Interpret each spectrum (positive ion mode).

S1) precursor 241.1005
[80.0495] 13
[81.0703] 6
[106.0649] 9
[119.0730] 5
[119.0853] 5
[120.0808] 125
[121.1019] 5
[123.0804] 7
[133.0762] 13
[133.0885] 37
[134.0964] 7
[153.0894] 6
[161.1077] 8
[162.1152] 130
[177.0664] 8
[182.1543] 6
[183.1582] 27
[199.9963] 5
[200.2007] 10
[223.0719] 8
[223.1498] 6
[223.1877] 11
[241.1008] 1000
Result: Ion C11H17N2O2S+, likely [M+H]+ of C11H16N2O2S; structure open. tR 2.3 min.
Candidates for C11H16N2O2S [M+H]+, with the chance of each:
CS(=O)(=O)N1CCCCC1c1cccnc1 (in silico): 0.18
other: 0.82
Assigned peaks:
80.0495 C5H6N+
81.0703 C6H9+
106.0649 C7H8N+
119.0853 C9H11+
120.0808 C8H10N+
121.1019 C9H13+
123.0804 C8H11O+
133.0762 C8H9N2+
134.0964 C9H12N+
161.1077 C10H13N2+ loss of CH4O2S
162.1152 C10H14N2+•
177.0664 C9H9N2O2+ loss of C2H8S
241.1008 C11H17N2O2S+ precursor

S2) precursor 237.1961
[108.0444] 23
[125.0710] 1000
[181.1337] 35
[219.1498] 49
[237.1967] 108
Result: Ion C14H25N2O+, likely [M+H]+ of C14H24N2O; structure open. tR 2.4 min.
Assigned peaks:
125.0710 C6H9N2O+
237.1967 C14H25N2O+ precursor

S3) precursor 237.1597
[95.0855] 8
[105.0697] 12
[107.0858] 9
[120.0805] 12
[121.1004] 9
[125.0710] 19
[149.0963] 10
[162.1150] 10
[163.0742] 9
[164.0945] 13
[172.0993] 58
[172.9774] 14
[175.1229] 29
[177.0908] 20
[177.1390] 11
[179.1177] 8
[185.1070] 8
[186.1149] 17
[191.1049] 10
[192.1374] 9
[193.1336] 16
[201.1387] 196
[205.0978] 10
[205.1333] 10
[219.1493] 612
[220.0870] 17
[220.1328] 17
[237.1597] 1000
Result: Composition C13H21N2O2+; not identified further. tR 2.9 min.
Assigned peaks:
175.1229 C11H15N2+ loss of C2H6O2
201.1387 C13H17N2+ loss of 2 H2O
219.1493 C13H19N2O+ loss of H2O
237.1597 C13H21N2O2+ precursor

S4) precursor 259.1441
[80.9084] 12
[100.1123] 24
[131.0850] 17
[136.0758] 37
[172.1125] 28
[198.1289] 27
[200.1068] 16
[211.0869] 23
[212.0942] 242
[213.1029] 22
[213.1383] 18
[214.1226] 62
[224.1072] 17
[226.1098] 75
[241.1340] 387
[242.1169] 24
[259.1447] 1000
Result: Ion C15H19N2O2+, likely [M+H]+ of C15H18N2O2; structure open. tR 3.1 min.
Assigned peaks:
100.1123 C6H14N+
131.0850 C10H11+
136.0758 C8H10NO+
172.1125 C12H14N+ loss of C3H5NO2
200.1068 C13H14NO+ loss of C2H5NO
211.0869 C13H11N2O+ loss of C2H8O
212.0942 C13H12N2O+•
213.1029 C13H13N2O+ loss of C2H6O
213.1383 C14H17N2+ loss of CH2O2
214.1226 C14H16NO+ loss of CH3NO
224.1072 C15H14NO+ loss of H2O + NH3
226.1098 C14H14N2O+•
241.1340 C15H17N2O+ loss of H2O
242.1169 C15H16NO2+ loss of NH3
259.1447 C15H19N2O2+ precursor

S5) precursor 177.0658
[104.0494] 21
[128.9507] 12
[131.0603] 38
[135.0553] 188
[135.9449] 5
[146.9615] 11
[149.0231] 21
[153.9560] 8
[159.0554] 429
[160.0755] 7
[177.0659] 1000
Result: Ion C9H9N2O2+, likely [M+H]+ of C9H8N2O2; structure open. tR 3.2 min.
Assigned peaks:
104.0494 C7H6N+ loss of C2H3NO2
131.0603 C8H7N2+ loss of CH2O2
135.0553 C7H7N2O+ loss of C2H2O
159.0554 C9H7N2O+ loss of H2O
177.0659 C9H9N2O2+ precursor

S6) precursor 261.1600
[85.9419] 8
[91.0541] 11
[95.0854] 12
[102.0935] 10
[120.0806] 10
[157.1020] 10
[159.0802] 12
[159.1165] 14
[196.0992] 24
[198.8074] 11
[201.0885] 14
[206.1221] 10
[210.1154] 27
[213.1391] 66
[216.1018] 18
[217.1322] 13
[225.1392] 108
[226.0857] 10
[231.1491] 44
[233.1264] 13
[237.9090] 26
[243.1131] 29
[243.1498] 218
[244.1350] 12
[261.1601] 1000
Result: Ion C15H21N2O2+, likely [M+H]+ of C15H20N2O2; structure open. tR 3.6 min.
Assigned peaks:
91.0541 C7H7+
95.0854 C7H11+
120.0806 C8H10N+
157.1020 C12H13+
159.0802 C11H11O+
159.1165 C12H15+
196.0992 C13H12N2+•
210.1154 C14H14N2+•
213.1391 C14H17N2+ loss of CH4O2
216.1018 C13H14NO2+ loss of C2H7N
225.1392 C15H17N2+ loss of 2 H2O
231.1491 C14H19N2O+ loss of CH2O
243.1498 C15H19N2O+ loss of H2O
261.1601 C15H21N2O2+ precursor

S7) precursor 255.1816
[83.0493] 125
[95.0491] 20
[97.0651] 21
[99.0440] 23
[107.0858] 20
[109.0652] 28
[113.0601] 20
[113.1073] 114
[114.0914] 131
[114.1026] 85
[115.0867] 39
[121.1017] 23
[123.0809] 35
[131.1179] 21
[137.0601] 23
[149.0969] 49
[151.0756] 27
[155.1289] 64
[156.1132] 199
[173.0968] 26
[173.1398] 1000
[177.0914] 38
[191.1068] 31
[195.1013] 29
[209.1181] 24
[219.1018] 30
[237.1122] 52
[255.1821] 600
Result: Ion C12H23N4O2+, likely [M+H]+ of C12H22N4O2; structure open. tR 3.7 min.
Assigned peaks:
83.0493 C5H7O+
113.1073 C6H13N2+
114.0914 C6H12NO+
114.1026 C5H12N3+
149.0969 C10H13O+
155.1289 C7H15N4+
156.1132 C7H14N3O+ loss of C5H9NO
173.1398 C7H17N4O+ loss of C5H6O
255.1821 C12H23N4O2+ precursor

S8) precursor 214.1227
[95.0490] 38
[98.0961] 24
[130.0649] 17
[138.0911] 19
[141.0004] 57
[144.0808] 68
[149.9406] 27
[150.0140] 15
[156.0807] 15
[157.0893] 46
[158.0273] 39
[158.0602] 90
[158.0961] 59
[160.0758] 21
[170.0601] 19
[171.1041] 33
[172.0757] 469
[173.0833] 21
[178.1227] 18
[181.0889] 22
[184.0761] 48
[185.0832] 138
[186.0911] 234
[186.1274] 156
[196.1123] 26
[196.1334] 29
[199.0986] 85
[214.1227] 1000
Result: Composition C14H16NO+; not identified further. tR 3.8 min.
Assigned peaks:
95.0490 C6H7O+
98.0961 C6H12N+
144.0808 C10H10N+ loss of C4H6O
158.0602 C10H8NO+ loss of C4H8
158.0961 C11H12N+ loss of C3H4O
160.0758 C10H10NO+ loss of C4H6
170.0601 C11H8NO+ loss of C3H8
172.0757 C11H10NO+ loss of C3H6
184.0761 C12H10NO+ loss of C2H6
185.0832 C12H11NO+•
186.0911 C12H12NO+ loss of C2H4
186.1274 C13H16N+ loss of CO
196.1123 C14H14N+ loss of H2O
199.0986 C13H13NO+•
214.1227 C14H16NO+ precursor

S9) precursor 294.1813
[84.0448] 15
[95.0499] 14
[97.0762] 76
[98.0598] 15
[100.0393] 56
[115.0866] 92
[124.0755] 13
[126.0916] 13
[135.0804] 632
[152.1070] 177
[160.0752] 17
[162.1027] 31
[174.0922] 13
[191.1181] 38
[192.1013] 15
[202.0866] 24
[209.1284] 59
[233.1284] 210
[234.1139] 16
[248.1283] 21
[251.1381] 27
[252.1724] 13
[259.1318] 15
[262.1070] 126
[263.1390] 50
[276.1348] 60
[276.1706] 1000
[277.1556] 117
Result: Ion C15H24N3O3+, likely [M+H]+ of C15H23N3O3; structure open. tR 3.8 min.
Assigned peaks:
97.0762 C5H9N2+
100.0393 C4H6NO2+
115.0866 C5H11N2O+
135.0804 C9H11O+
152.1070 C9H14NO+
209.1284 C11H17N2O2+ loss of C4H7NO
233.1284 C13H17N2O2+ loss of C2H7NO
263.1390 C14H19N2O3+ loss of CH5N
276.1706 C15H22N3O2+ loss of H2O
277.1556 C15H21N2O3+ loss of NH3

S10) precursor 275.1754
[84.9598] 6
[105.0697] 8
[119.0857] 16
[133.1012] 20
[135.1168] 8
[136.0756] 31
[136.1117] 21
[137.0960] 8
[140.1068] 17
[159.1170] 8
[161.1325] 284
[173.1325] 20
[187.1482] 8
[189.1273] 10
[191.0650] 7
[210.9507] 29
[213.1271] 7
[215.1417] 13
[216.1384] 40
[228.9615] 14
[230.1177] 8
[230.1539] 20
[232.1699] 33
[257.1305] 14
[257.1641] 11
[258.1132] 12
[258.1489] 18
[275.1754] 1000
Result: Ion formula probably C16H23N2O2+. tR 3.9 min.
Assigned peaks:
119.0857 C9H11+
133.1012 C10H13+
136.0756 C8H10NO+
136.1117 C9H14N+
140.1068 C8H14NO+
161.1325 C12H17+
173.1325 C13H17+
216.1384 C14H18NO+ loss of C2H5NO
230.1539 C15H20NO+ loss of CH3NO
232.1699 C15H22NO+ loss of HNCO
258.1489 C16H20NO2+ loss of NH3
275.1754 C16H23N2O2+ precursor

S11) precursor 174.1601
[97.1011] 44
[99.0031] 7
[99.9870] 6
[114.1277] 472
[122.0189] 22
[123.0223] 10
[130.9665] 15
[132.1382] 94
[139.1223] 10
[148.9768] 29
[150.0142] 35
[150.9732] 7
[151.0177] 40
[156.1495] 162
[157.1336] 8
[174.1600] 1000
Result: Ion C8H20N3O+, likely [M+H]+ of C8H19N3O; structure open. tR 3.9 min.
Candidates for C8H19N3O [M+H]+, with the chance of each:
2-(6-hydroxyheptyl)guanidine, CC(O)CCCCCN=C(N)N: 0.09
2-(3-hydroxyheptyl)guanidine, CCCCC(O)CCN=C(N)N: 0.08
other: 0.83
Assigned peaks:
97.1011 C7H13+ loss of CH7N3O
114.1277 C7H16N+ loss of CH4N2O
132.1382 C7H18NO+ loss of CH2N2
156.1495 C8H18N3+ loss of H2O
174.1600 C8H20N3O+ precursor

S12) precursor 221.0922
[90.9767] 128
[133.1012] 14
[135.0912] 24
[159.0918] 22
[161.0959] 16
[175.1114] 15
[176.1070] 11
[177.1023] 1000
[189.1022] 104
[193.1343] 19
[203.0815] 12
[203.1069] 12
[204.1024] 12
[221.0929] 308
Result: Ion C11H13N2O3+, likely [M+H]+ of C11H12N2O3; structure open. tR 3.9 min.
Assigned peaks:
177.1023 C10H13N2O+ loss of CO2
221.0929 C11H13N2O3+ precursor

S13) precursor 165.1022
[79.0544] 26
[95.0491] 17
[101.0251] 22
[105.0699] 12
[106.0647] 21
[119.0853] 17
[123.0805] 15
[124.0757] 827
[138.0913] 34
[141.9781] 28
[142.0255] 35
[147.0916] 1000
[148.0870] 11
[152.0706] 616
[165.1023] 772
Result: Composition C9H13N2O+; not identified further. tR 4.1 min.
Assigned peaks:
124.0757 C7H10NO+ loss of C2H3N
147.0916 C9H11N2+ loss of H2O
165.1023 C9H13N2O+ precursor

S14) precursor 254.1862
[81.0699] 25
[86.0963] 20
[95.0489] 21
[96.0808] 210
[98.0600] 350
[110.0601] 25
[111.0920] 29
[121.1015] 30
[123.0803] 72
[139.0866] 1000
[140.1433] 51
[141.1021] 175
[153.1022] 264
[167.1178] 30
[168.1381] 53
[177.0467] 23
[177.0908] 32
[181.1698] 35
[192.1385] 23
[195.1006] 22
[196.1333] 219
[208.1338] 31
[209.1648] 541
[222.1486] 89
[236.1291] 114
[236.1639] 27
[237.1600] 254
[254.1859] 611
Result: Composition C13H24N3O2+; not identified further. tR 4.1 min.
Assigned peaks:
96.0808 C6H10N+
98.0600 C5H8NO+
123.0803 C8H11O+
139.0866 C7H11N2O+
140.1433 C9H18N+
141.1021 C7H13N2O+
153.1022 C8H13N2O+
168.1381 C10H18NO+ loss of C3H6N2O
196.1333 C11H18NO2+ loss of C2H6N2
209.1648 C12H21N2O+ loss of CH3NO
237.1600 C13H21N2O2+ loss of NH3
254.1859 C13H24N3O2+ precursor

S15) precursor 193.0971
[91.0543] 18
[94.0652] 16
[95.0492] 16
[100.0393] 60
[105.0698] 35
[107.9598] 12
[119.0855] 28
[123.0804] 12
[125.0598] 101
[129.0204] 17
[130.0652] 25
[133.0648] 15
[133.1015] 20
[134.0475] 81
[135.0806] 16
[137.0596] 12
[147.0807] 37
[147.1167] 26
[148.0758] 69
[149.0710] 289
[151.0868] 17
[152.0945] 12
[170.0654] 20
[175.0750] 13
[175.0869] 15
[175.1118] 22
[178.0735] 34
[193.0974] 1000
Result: Ion C10H13N2O2+, likely [M+H]+ of C10H12N2O2; structure open. tR 4.2 min.
Assigned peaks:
91.0543 C7H7+
94.0652 C6H8N+ loss of C4H5NO2
95.0492 C6H7O+ loss of C4H6N2O
100.0393 C4H6NO2+ loss of C6H7N
105.0698 C8H9+ loss of C2H4N2O2
119.0855 C9H11+ loss of CH2N2O2
123.0804 C8H11O+ loss of C2H2N2O
125.0598 C7H9O2+ loss of C3H4N2
130.0652 C9H8N+ loss of CH5NO2
133.0648 C9H9O+ loss of CH4N2O
134.0475 C7H6N2O+•
135.0806 C9H11O+ loss of CH2N2O
137.0596 C8H9O2+ loss of C2H4N2
148.0758 C9H10NO+ loss of CH3NO
149.0710 C8H9N2O+ loss of C2H4O
151.0868 C8H11N2O+ loss of C2H2O
175.0869 C10H11N2O+ loss of H2O
178.0735 C9H10N2O2+•
193.0974 C10H13N2O2+ precursor

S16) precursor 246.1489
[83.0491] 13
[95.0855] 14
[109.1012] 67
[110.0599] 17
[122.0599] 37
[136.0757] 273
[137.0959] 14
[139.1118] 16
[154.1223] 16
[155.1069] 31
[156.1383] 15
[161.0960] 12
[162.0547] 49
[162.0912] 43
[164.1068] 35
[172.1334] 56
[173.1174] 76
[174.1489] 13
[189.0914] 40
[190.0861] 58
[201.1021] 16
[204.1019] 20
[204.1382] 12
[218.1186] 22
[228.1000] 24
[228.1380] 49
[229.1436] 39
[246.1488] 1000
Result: Composition C15H20NO2+; not identified further. tR 4.3 min.
Assigned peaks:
83.0491 C5H7O+
95.0855 C7H11+
109.1012 C8H13+
110.0599 C6H8NO+
122.0599 C7H8NO+
136.0757 C8H10NO+
137.0959 C9H13O+
139.1118 C9H15O+
154.1223 C9H16NO+ loss of C6H4O
155.1069 C9H15O2+ loss of C6H5N
161.0960 C11H13O+ loss of C4H7NO
162.0547 C9H8NO2+ loss of C6H12
162.0912 C10H12NO+ loss of C5H8O
164.1068 C10H14NO+ loss of C5H6O
189.0914 C12H13O2+ loss of C3H7N
190.0861 C11H12NO2+ loss of C4H8
204.1019 C12H14NO2+ loss of C3H6
204.1382 C13H18NO+ loss of C2H2O
228.1380 C15H18NO+ loss of H2O
246.1488 C15H20NO2+ precursor

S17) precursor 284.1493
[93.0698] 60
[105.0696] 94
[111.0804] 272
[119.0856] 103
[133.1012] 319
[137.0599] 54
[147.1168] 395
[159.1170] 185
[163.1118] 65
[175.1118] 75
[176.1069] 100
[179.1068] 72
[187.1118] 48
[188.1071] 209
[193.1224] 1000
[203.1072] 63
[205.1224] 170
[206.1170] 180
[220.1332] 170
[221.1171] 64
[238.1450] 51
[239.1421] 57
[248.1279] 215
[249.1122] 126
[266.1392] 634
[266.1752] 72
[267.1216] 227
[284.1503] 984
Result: Composition C14H22NO5+; not identified further. tR 4.4 min.
Assigned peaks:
93.0698 C7H9+
105.0696 C8H9+
111.0804 C7H11O+
119.0856 C9H11+
133.1012 C10H13+
137.0599 C8H9O2+
147.1168 C11H15+
159.1170 C12H15+
163.1118 C11H15O+
175.1118 C12H15O+
176.1069 C11H14NO+
179.1068 C11H15O2+
187.1118 C13H15O+ loss of CH7NO4
188.1071 C12H14NO+ loss of C2H8O4
193.1224 C12H17O2+ loss of C2H5NO3
203.1072 C13H15O2+ loss of CH7NO3
205.1224 C13H17O2+ loss of CH5NO3
206.1170 C12H16NO2+ loss of C2H6O3
220.1332 C13H18NO2+ loss of CH2O2 + H2O
221.1171 C13H17O3+ loss of CH5NO2
248.1279 C14H18NO3+ loss of 2 H2O
249.1122 C14H17O4+ loss of H2O + NH3
266.1392 C14H20NO4+ loss of H2O
284.1503 C14H22NO5+ precursor

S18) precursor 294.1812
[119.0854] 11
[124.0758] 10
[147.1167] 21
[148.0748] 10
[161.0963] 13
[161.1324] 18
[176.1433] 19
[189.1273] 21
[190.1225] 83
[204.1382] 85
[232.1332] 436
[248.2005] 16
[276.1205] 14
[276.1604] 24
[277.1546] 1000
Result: Composition C15H24N3O3+; not identified further. tR 4.4 min.
Assigned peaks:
190.1225 C12H16NO+
204.1382 C13H18NO+ loss of C2H6N2O2
232.1332 C14H18NO2+ loss of CH6N2O
277.1546 C15H21N2O3+ loss of NH3

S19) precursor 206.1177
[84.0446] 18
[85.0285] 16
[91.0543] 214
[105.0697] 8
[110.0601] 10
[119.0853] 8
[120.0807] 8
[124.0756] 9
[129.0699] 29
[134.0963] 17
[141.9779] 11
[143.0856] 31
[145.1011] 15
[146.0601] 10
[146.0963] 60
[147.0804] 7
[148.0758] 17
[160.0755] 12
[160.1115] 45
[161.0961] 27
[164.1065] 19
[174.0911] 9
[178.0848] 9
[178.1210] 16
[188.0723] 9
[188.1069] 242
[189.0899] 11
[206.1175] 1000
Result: Composition C12H16NO2+; not identified further. tR 4.6 min.
Assigned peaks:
84.0446 C4H6NO+
85.0285 C4H5O2+
91.0543 C7H7+
110.0601 C6H8NO+ loss of C6H8O
129.0699 C10H9+ loss of C2H7NO2
134.0963 C9H12N+ loss of C3H4O2
143.0856 C11H11+ loss of CH5NO2
145.1011 C11H13+ loss of CH3NO2
146.0601 C9H8NO+ loss of C3H8O
146.0963 C10H12N+ loss of C2H4O2
148.0758 C9H10NO+ loss of C3H6O
160.0755 C10H10NO+ loss of C2H6O
160.1115 C11H14N+ loss of CH2O2
161.0961 C11H13O+ loss of CH3NO
164.1065 C10H14NO+ loss of C2H2O
188.1069 C12H14NO+ loss of H2O
206.1175 C12H16NO2+ precursor

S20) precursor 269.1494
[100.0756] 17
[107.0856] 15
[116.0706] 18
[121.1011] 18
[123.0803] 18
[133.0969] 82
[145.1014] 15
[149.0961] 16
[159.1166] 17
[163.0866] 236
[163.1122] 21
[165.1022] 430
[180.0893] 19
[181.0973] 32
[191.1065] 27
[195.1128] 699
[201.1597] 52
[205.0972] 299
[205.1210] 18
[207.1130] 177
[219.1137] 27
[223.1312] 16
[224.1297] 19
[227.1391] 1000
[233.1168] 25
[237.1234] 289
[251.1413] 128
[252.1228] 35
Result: Ion C13H21N2O4+, likely [M+H]+ of C13H20N2O4; structure open. tR 4.8 min.
Assigned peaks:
133.0969 C5H13N2O2+
163.0866 C9H11N2O+
165.1022 C9H13N2O+
195.1128 C10H15N2O2+ loss of C3H6O2
205.0972 C11H13N2O2+ loss of C2H8O2
207.1130 C11H15N2O2+ loss of C2H6O2
227.1391 C11H19N2O3+ loss of C2H2O
237.1234 C12H17N2O3+ loss of CH4O

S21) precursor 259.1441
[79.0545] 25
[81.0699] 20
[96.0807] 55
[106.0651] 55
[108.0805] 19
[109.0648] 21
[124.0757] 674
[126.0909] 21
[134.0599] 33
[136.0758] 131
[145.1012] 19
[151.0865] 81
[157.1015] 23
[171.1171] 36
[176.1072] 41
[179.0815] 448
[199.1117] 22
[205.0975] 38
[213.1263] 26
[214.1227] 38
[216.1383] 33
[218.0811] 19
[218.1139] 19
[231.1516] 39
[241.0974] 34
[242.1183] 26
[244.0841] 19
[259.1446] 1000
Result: Composition C15H19N2O2+; not identified further. tR 4.8 min.
Assigned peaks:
96.0807 C6H10N+
106.0651 C7H8N+
124.0757 C7H10NO+
134.0599 C8H8NO+
136.0758 C8H10NO+
151.0865 C8H11N2O+
171.1171 C13H15+ loss of C2H4N2O2
176.1072 C11H14NO+ loss of C4H5NO
179.0815 C9H11N2O2+ loss of C6H8
205.0975 C11H13N2O2+ loss of C4H6
214.1227 C14H16NO+ loss of CH3NO
216.1383 C14H18NO+ loss of HNCO
259.1446 C15H19N2O2+ precursor

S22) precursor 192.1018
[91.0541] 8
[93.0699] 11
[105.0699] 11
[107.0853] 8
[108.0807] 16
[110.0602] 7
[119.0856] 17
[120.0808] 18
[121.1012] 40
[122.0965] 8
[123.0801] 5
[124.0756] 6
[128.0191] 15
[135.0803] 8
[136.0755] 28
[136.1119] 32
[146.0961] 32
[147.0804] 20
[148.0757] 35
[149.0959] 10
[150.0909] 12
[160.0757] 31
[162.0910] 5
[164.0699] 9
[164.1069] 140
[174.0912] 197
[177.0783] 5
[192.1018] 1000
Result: Composition C11H14NO2+; not identified further. tR 5.0 min.
Assigned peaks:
91.0541 C7H7+
93.0699 C7H9+ loss of C4H5NO2
105.0699 C8H9+ loss of C3H5NO2
108.0807 C7H10N+ loss of C4H4O2
119.0856 C9H11+ loss of C2H3NO2
120.0808 C8H10N+ loss of C3H4O2
121.1012 C9H13+ loss of C2HNO2
122.0965 C8H12N+ loss of C3H2O2
135.0803 C9H11O+ loss of C2H3NO
136.0755 C8H10NO+ loss of C3H4O
136.1119 C9H14N+ loss of C2O2
146.0961 C10H12N+ loss of CH2O2
147.0804 C10H11O+ loss of CH3NO
148.0757 C9H10NO+ loss of C2H4O
149.0959 C10H13O+ loss of HNCO
150.0909 C9H12NO+ loss of C2H2O
160.0757 C10H10NO+ loss of CH4O
164.0699 C9H10NO2+ loss of C2H4
164.1069 C10H14NO+ loss of CO
174.0912 C11H12NO+ loss of H2O
192.1018 C11H14NO2+ precursor

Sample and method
Source given for the study: environmental samples
Mass spectrometer: Q Exactive
This injection: extract: solid phase extraction (PPL), methanol; method: C18 reverse phase, Q Exactive, positive ESI; material: dissolved organic matter from seawater (PPL extract); setting: oxycline
Project: Lab ETNP 2017 and 2018
